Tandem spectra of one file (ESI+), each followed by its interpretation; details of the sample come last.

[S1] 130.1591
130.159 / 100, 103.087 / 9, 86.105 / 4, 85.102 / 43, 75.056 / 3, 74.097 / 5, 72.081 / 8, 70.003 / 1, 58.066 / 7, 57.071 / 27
The ion is C8H20N+. Class: Organonitrogen compounds. (p = 0.97). Elutes at 1416 s.
Peak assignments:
- 130.159 C8H20N+ precursor
- 85.102 C6H13+
- 74.097 C4H12N+
- 72.081 C4H10N+
- 58.066 C3H8N+
- 57.071 C4H9+

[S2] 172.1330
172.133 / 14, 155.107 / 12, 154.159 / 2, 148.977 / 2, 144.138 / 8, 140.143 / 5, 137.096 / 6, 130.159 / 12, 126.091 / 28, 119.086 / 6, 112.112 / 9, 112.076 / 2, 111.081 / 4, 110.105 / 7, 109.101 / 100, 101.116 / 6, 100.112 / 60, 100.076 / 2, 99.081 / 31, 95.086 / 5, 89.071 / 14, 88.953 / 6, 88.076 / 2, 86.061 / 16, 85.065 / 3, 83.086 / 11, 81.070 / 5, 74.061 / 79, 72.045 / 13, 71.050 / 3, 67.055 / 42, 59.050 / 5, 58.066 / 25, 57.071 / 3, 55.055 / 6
The ion is C9H18NO2+. (p = 1.00). Elutes at 1416 s.
Peak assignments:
- 172.133 C9H18NO2+ precursor
- 155.107 C9H15O2+
- 137.096 C9H13O+
- 119.086 C9H11+
- 109.101 C8H13+
- 99.081 C6H11O+
- 95.086 C7H11+
- 83.086 C6H11+
- 81.070 C6H9+
- 67.055 C5H7+
- 59.050 C3H7O+
- 55.055 C4H7+

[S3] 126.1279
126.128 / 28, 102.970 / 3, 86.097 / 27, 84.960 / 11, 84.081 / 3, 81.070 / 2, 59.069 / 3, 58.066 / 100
The ion is C8H16N+. May be an in-source fragment. (p = 0.98). Elutes at 1418 s.
Peak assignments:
- 126.128 C8H16N+ precursor
- 86.097 C5H12N+
- 58.066 C3H8N+

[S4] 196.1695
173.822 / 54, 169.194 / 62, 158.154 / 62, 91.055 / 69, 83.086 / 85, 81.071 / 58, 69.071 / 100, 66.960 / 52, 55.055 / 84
The ion is C12H22NO+. (p = 0.99). Elutes at 1418 s.
Peak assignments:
- 158.154 C9H20NO+
- 91.055 C7H7+
- 83.086 C6H11+
- 81.071 C6H9+
- 69.071 C5H9+
- 55.055 C4H7+

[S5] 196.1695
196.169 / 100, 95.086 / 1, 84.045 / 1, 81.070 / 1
The ion is C12H22NO+. (p = 1.00). Elutes at 1419 s.
Peak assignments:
- 196.169 C12H22NO+ precursor
- 95.086 C7H11+
- 84.045 C4H6NO+
- 81.070 C6H9+

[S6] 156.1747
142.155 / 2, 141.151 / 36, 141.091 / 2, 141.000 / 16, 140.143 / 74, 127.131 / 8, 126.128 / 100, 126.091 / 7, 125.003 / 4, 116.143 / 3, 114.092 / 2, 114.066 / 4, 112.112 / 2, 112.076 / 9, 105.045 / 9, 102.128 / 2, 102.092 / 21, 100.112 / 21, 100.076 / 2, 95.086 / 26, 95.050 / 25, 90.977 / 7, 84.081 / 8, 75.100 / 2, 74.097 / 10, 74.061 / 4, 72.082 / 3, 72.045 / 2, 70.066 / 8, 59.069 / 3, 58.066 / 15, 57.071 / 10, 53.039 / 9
The ion is C10H22N+. (p = 0.99). Elutes at 1419 s.
Peak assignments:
- 140.143 C9H18N+
- 126.128 C8H16N+
- 100.112 C6H14N+
- 84.081 C5H10N+
- 74.097 C4H12N+
- 70.066 C4H8N+
- 58.066 C3H8N+
- 57.071 C4H9+
- 53.039 C4H5+

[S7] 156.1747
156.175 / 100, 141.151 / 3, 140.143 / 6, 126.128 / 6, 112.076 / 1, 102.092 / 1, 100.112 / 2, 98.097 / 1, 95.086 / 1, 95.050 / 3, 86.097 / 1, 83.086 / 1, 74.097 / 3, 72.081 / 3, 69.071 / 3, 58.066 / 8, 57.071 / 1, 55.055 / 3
The ion is C10H22N+. (p = 1.00). Elutes at 1419 s.
Peak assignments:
- 156.175 C10H22N+ precursor
- 140.143 C9H18N+
- 126.128 C8H16N+
- 100.112 C6H14N+
- 98.097 C6H12N+
- 86.097 C5H12N+
- 83.086 C6H11+
- 74.097 C4H12N+
- 72.081 C4H10N+
- 69.071 C5H9+
- 58.066 C3H8N+
- 57.071 C4H9+
- 55.055 C4H7+
Structure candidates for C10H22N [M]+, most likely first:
- 0.10 1,1,4,4-tetramethylazepan-1-ium, CC1(C)CCC[N+](C)(C)CC1
- 0.04 1,1,2,2,3,3-hexamethylpyrrolidin-1-ium, CC1(C)CC[N+](C)(C)C1(C)C
- 0.86 something else

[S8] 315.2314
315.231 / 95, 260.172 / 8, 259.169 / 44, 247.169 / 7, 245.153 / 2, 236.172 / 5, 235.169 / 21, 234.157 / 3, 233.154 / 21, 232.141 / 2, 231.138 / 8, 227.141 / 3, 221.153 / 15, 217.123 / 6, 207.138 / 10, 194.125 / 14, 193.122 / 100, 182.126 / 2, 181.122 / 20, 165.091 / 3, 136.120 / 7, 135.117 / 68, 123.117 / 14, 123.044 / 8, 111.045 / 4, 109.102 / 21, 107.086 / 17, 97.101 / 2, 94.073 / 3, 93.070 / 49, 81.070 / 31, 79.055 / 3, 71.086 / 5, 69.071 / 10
C21H31O2+; most likely C21H30O2 as [M+H]+. No structure assigned. (p = 0.95). Elutes at 1419 s.
Peak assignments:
- 315.231 C21H31O2+ precursor
- 259.169 C17H23O2+
- 247.169 C16H23O2+
- 235.169 C15H23O2+
- 233.154 C15H21O2+
- 231.138 C15H19O2+
- 221.153 C14H21O2+
- 217.123 C14H17O2+
- 207.138 C13H19O2+
- 193.122 C12H17O2+
- 181.122 C11H17O2+
- 135.117 C10H15+
- 123.117 C9H15+
- 123.044 C7H7O2+
- 111.045 C6H7O2+
- 109.102 C8H13+
- 107.086 C8H11+
- 93.070 C7H9+
- 81.070 C6H9+
- 71.086 C5H11+
- 69.071 C5H9+
Structure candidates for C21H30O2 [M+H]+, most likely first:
- 0.21 delta9-Tetrahydrocannabinol, CCCCCc1cc(O)c2c(c1)OC(C)(C)C1CCC(C)=CC21
- 0.19 Cannabidiol, C=C(C)C1CCC(C)=CC1c1c(O)cc(CCCCC)cc1O
- 0.04 Isotetrahydrocannabinol, C=C(C)C1CCC2(C)CC1c1c(O)cc(CCCCC)cc1O2
- 0.04 C=C(C)C1CCC=C(C)C1c1c(O)cc(CCCCC)cc1O
- 0.04 CC=CC1CCC(C)=CC1c1c(O)cc(CCCCC)cc1O
- 0.48 something else

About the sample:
Study organism: Water
Preparation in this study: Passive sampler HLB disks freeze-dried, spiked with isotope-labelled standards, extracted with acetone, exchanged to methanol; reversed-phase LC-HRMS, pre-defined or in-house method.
Method: in-house method, reversed-phase LC-HRMS
Material: drinking water passive sampler extract
Accession: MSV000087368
